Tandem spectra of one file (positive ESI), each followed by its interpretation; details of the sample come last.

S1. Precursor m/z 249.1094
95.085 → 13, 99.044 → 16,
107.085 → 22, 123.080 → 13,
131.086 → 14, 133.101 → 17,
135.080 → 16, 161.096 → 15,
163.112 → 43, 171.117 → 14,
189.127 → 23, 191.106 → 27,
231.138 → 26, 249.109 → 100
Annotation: The ion is C12H18NaO4+. Another ion of the same compound would help confirm this. Retention time: 3.9 min.
Peak assignments: 249.109 precursor | 191.106 C12H15O2+ (loss of H3NaO2) | 163.112 C11H15O+ (loss of CH3NaO3) | 161.096 C11H13O+ (loss of CH5NaO3) | 135.080 C9H11O+ | 133.101 C10H13+ | 131.086 C10H11+ | 123.080 C8H11O+ | 107.085 C8H11+ | 99.044 C5H7O2+ | 95.085 C7H11+

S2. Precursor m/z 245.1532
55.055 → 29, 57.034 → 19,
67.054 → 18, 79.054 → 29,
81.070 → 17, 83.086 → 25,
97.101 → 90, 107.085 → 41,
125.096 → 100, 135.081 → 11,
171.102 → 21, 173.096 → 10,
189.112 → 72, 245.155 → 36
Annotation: The ion is C16H21O2+. Retention time: 4.0 min.
Peak assignments: 245.155 precursor | 173.096 C12H13O+ (loss of C4H8O) | 135.081 C9H11O+ | 125.096 C8H13O+ | 107.085 C8H11+ | 97.101 C7H13+ | 83.086 C6H11+ | 81.070 C6H9+ | 79.054 C6H7+ | 67.054 C5H7+ | 57.034 C3H5O+ | 55.055 C4H7+

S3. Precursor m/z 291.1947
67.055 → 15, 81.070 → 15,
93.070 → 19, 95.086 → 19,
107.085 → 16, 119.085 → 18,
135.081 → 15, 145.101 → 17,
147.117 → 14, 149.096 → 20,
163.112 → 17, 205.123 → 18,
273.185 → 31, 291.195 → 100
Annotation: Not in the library, but it fragments like Isopetasol (CC(C)=C1CC2(C)C(=CC1=O)CCC(O)C2C) offset by +56.0262 = +C3H4O. Ion C18H27O3+, neutral C18H26O3. The link is tentative. Retention time: 4.1 min.
Peak assignments: 291.195 precursor | 273.185 C18H25O2+ (loss of H2O) | 163.112 C11H15O+ | 149.096 C10H13O+ | 147.117 C11H15+ | 145.101 C11H13+ | 135.081 C9H11O+ | 119.085 C9H11+ | 107.085 C8H11+ | 95.086 C7H11+ | 93.070 C7H9+ | 81.070 C6H9+ | 67.055 C5H7+

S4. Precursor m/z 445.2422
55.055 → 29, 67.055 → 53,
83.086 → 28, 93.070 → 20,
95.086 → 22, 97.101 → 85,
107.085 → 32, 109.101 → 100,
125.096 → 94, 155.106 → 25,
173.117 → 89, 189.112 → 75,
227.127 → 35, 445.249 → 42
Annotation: C22H37O9+; most likely C22H36O9 as [M+H]+. No structure assigned. Retention time: 4.3 min.
Peak assignments: 227.127 C12H19O4+ | 189.112 C9H17O4+ | 173.117 C9H17O3+ | 155.106 C9H15O2+ | 125.096 C8H13O+ | 109.101 C8H13+ | 107.085 C8H11+ | 97.101 C7H13+ | 95.086 C7H11+ | 93.070 C7H9+ | 83.086 C6H11+ | 67.055 C5H7+ | 55.055 C4H7+

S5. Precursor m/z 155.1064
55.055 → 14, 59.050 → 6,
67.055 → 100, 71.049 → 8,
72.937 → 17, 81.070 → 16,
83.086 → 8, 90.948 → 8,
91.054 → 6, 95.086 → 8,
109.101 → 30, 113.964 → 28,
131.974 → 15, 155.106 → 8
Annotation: The ion is C9H15O2+. Retention time: 4.4 min.
Peak assignments: 155.106 precursor | 109.101 C8H13+ (loss of CH2O2) | 95.086 C7H11+ (loss of C2H4O2) | 91.054 C7H7+ (loss of C2H8O2) | 83.086 C6H11+ (loss of C3H4O2) | 81.070 C6H9+ (loss of C3H6O2) | 71.049 C4H7O+ (loss of C5H8O) | 67.055 C5H7+ (loss of C4H8O2) | 59.050 C3H7O+ (loss of C6H8O) | 55.055 C4H7+

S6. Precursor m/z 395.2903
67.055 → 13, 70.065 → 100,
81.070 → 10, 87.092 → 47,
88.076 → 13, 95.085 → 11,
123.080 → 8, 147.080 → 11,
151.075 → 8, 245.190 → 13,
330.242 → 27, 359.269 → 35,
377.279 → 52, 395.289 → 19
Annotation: C22H39N2O4+; most likely C22H38N2O4 as [M+H]+. No structure assigned. Retention time: 4.5 min.
Peak assignments: 395.289 precursor | 377.279 C22H37N2O3+ (loss of H2O) | 359.269 C22H35N2O2+ (loss of 2 H2O) | 330.242 C21H32NO2+ (loss of CH7NO2) | 245.190 C17H25O+ | 151.075 C9H11O2+ | 147.080 C10H11O+ | 123.080 C8H11O+ | 95.085 C7H11+ | 88.076 C4H10NO+ | 87.092 C4H11N2+ | 81.070 C6H9+ | 70.065 C4H8N+ | 67.055 C5H7+

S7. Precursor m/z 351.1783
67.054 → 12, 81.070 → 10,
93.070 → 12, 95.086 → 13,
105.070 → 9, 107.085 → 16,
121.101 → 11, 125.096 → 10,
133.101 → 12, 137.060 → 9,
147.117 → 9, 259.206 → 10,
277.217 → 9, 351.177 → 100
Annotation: Ion C17H28NaO6+; neutral C17H28O6, RDBE 4; structure open. Retention time: 4.5 min.
Peak assignments: 351.177 precursor | 147.117 C11H15+ | 137.060 C8H9O2+ | 133.101 C10H13+ | 125.096 C8H13O+ | 121.101 C9H13+ | 107.085 C8H11+ | 105.070 C8H9+ | 95.086 C7H11+ | 93.070 C7H9+ | 81.070 C6H9+ | 67.054 C5H7+

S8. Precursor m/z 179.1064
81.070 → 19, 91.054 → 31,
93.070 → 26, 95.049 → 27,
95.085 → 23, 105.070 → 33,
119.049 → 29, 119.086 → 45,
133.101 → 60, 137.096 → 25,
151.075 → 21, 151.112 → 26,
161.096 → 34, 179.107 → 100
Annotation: C11H14O2, [M+H]+: c1c(CC=C)c(C)cc(O)c1OC or an isomer (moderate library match). Retention time: 4.6 min.
Peak assignments: 179.107 precursor | 161.096 C11H13O+ (loss of H2O) | 151.112 C10H15O+ (loss of CO) | 137.096 C9H13O+ (loss of C2H2O) | 133.101 C10H13+ (loss of CH2O2) | 119.086 C9H11+ (loss of C2H4O2) | 105.070 C8H9+ (loss of C3H6O2) | 95.049 C6H7O+ (loss of C5H8O) | 93.070 C7H9+ (loss of C4H6O2) | 91.054 C7H7+ (loss of C4H8O2) | 81.070 C6H9+ (loss of C5H6O2)

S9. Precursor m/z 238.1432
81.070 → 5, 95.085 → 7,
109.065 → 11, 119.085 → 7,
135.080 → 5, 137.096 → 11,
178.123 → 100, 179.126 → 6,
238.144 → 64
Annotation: The ion is C13H20NO3+. Retention time: 4.7 min.
Peak assignments: 238.144 precursor | 178.123 C11H16NO+ (loss of C2H4O2) | 137.096 C9H13O+ | 135.080 C9H11O+ | 119.085 C9H11+ | 109.065 C7H9O+ | 95.085 C7H11+ | 81.070 C6H9+

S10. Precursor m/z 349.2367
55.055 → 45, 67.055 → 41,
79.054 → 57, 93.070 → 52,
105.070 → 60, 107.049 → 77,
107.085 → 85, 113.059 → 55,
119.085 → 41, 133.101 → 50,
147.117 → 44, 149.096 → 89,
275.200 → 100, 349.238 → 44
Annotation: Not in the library, but it fragments like FA 18:4;O offset by +56.0262 = +C3H4O. Ion C21H33O4+, neutral C21H32O4. The scaffold is a hypothesis. Retention time: 4.9 min.
Peak assignments: 349.238 precursor | 275.200 C18H27O2+ (loss of C3H6O2) | 149.096 C10H13O+ | 147.117 C11H15+ | 133.101 C10H13+ | 119.085 C9H11+ | 107.085 C8H11+ | 107.049 C7H7O+ | 105.070 C8H9+ | 93.070 C7H9+ | 79.054 C6H7+ | 67.055 C5H7+ | 55.055 C4H7+

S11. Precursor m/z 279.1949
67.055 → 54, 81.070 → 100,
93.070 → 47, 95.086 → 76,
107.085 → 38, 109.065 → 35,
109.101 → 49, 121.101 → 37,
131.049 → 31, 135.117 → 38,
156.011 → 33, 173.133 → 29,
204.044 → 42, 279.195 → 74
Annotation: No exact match. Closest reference: FA 17:2;O ([M+H-H2O]+ 265.2162), shifted by +13.9793 (+O -H2). Ion formula C17H27O3+. The formula is firmer than the structure. Retention time: 4.9 min.
Peak assignments: 279.195 precursor | 173.133 C13H17+ | 135.117 C10H15+ | 131.049 C9H7O+ | 121.101 C9H13+ | 109.101 C8H13+ | 109.065 C7H9O+ | 107.085 C8H11+ | 95.086 C7H11+ | 93.070 C7H9+ | 81.070 C6H9+ | 67.055 C5H7+

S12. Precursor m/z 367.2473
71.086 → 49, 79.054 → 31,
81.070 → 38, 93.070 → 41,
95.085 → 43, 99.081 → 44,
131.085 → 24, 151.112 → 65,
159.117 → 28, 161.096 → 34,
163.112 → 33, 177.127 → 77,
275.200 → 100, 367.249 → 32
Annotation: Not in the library, but it fragments like MG 18:3 offset by +13.9793 = +O -H2. Likely C21H34O5, observed as [M+H]+. Treat the relationship as a lead only. Retention time: 5.0 min.
Peak assignments: 367.249 precursor | 275.200 C18H27O2+ (loss of C3H8O3) | 177.127 C12H17O+ | 163.112 C11H15O+ | 161.096 C11H13O+ | 159.117 C12H15+ | 151.112 C10H15O+ | 131.085 C10H11+ | 99.081 C6H11O+ | 95.085 C7H11+ | 93.070 C7H9+ | 81.070 C6H9+ | 79.054 C6H7+

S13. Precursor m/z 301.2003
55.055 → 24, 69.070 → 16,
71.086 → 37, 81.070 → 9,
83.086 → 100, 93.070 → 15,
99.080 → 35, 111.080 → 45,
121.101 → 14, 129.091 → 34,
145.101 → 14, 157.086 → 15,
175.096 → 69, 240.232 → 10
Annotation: Best ion formula, uncertain: C16H29O5+. Another ion of the same compound would help confirm this. Retention time: 5.1 min.
Peak assignments: 175.096 C8H15O4+ | 157.086 C8H13O3+ | 145.101 C11H13+ | 129.091 C7H13O2+ | 121.101 C9H13+ | 111.080 C7H11O+ | 99.080 C6H11O+ | 93.070 C7H9+ | 83.086 C6H11+ | 81.070 C6H9+ | 71.086 C5H11+ | 69.070 C5H9+ | 55.055 C4H7+

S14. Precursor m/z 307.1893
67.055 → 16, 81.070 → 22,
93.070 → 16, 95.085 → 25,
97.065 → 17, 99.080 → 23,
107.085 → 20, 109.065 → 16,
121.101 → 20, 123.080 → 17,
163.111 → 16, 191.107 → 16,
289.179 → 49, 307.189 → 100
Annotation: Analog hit: FA 18:3;O2 | [M+H-H2O]+ | delta +13.9793 | +O -H2. Ion formula C18H27O4+. The scaffold is a hypothesis. Retention time: 5.3 min.
Peak assignments: 307.189 precursor | 289.179 C18H25O3+ (loss of H2O) | 191.107 C12H15O2+ | 163.111 C11H15O+ | 123.080 C8H11O+ | 121.101 C9H13+ | 109.065 C7H9O+ | 107.085 C8H11+ | 99.080 C6H11O+ | 97.065 C6H9O+ | 95.085 C7H11+ | 93.070 C7H9+ | 81.070 C6H9+ | 67.055 C5H7+

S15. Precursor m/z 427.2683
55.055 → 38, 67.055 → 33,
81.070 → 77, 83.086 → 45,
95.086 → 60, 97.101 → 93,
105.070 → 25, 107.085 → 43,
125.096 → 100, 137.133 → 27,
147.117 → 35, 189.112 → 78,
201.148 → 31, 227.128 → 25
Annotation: Best ion formula, uncertain: C23H39O7+. Retention time: 5.3 min.
Peak assignments: 227.128 C12H19O4+ | 201.148 C11H21O3+ | 189.112 C9H17O4+ | 147.117 C11H15+ | 137.133 C10H17+ | 125.096 C8H13O+ | 107.085 C8H11+ | 105.070 C8H9+ | 97.101 C7H13+ | 95.086 C7H11+ | 83.086 C6H11+ | 81.070 C6H9+ | 67.055 C5H7+ | 55.055 C4H7+

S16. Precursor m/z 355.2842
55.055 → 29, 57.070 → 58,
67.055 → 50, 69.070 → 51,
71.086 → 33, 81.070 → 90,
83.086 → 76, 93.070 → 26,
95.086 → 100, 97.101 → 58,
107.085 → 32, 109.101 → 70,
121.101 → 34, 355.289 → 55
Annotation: No confident match or formula. Retention time: 5.5 min.

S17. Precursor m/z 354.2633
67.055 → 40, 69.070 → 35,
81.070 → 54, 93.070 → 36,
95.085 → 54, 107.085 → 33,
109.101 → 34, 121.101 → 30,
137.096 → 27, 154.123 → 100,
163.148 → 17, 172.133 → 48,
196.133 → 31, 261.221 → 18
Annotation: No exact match. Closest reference: FA 18:1;O2 ([M+H-H2O]+ 297.2424), shifted by +57.0215 (+C2H3NO). Ion formula C20H36NO4+. The scaffold is a hypothesis. Retention time: 5.6 min.
Peak assignments: 261.221 C18H29O+ (loss of C2H7NO3) | 196.133 C11H18NO2+ | 163.148 C12H19+ | 154.123 C9H16NO+ | 121.101 C9H13+ | 109.101 C8H13+ | 107.085 C8H11+ | 95.085 C7H11+ | 93.070 C7H9+ | 81.070 C6H9+ | 69.070 C5H9+ | 67.055 C5H7+

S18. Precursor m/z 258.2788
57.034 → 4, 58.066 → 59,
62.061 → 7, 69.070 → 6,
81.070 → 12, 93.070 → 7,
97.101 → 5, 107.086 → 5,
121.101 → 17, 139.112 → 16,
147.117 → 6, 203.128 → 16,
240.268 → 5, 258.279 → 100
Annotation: The ion is C16H36NO+. Retention time: 6.1 min.
Peak assignments: 258.279 precursor | 240.268 C16H34N+ (loss of H2O) | 97.101 C7H13+ | 81.070 C6H9+ | 69.070 C5H9+ | 62.061 C2H8NO+ | 58.066 C3H8N+ | 57.034 C3H5O+

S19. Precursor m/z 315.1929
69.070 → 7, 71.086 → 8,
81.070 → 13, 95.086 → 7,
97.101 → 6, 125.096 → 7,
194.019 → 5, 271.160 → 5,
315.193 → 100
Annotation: The ion is C18H28NaO3+. Another ion of the same compound would help confirm this. Retention time: 6.2 min.
Peak assignments: 315.193 precursor | 125.096 C8H13O+ | 97.101 C7H13+ | 95.086 C7H11+ | 81.070 C6H9+ | 71.086 C5H11+ | 69.070 C5H9+

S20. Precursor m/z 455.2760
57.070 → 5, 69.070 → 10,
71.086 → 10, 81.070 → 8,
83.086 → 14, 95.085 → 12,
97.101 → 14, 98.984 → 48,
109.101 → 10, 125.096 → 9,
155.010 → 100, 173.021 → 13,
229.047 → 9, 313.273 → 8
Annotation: C21H44O8P+; most likely C21H43O8P as [M+H]+. No structure assigned. Class: Glycerophospholipids. Retention time: 6.3 min.
Peak assignments: 313.273 C19H37O3+ | 229.047 C6H14O7P+ | 173.021 C3H10O6P+ | 155.010 C3H8O5P+ | 125.096 C8H13O+ | 109.101 C8H13+ | 98.984 H4O4P+ | 97.101 C7H13+ | 95.085 C7H11+ | 83.086 C6H11+ | 81.070 C6H9+ | 71.086 C5H11+ | 69.070 C5H9+ | 57.070 C4H9+

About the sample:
Species: Homo sapiens
Mass spectrometer: Q Exactive
Sample metadata: extract: ethanol-water (9:1); time: visit 1; material: stool; treatment: baseline (normal sleep); method: C18 reverse phase, positive mode, Q Exactive
Dataset: ONR Primary - Stool
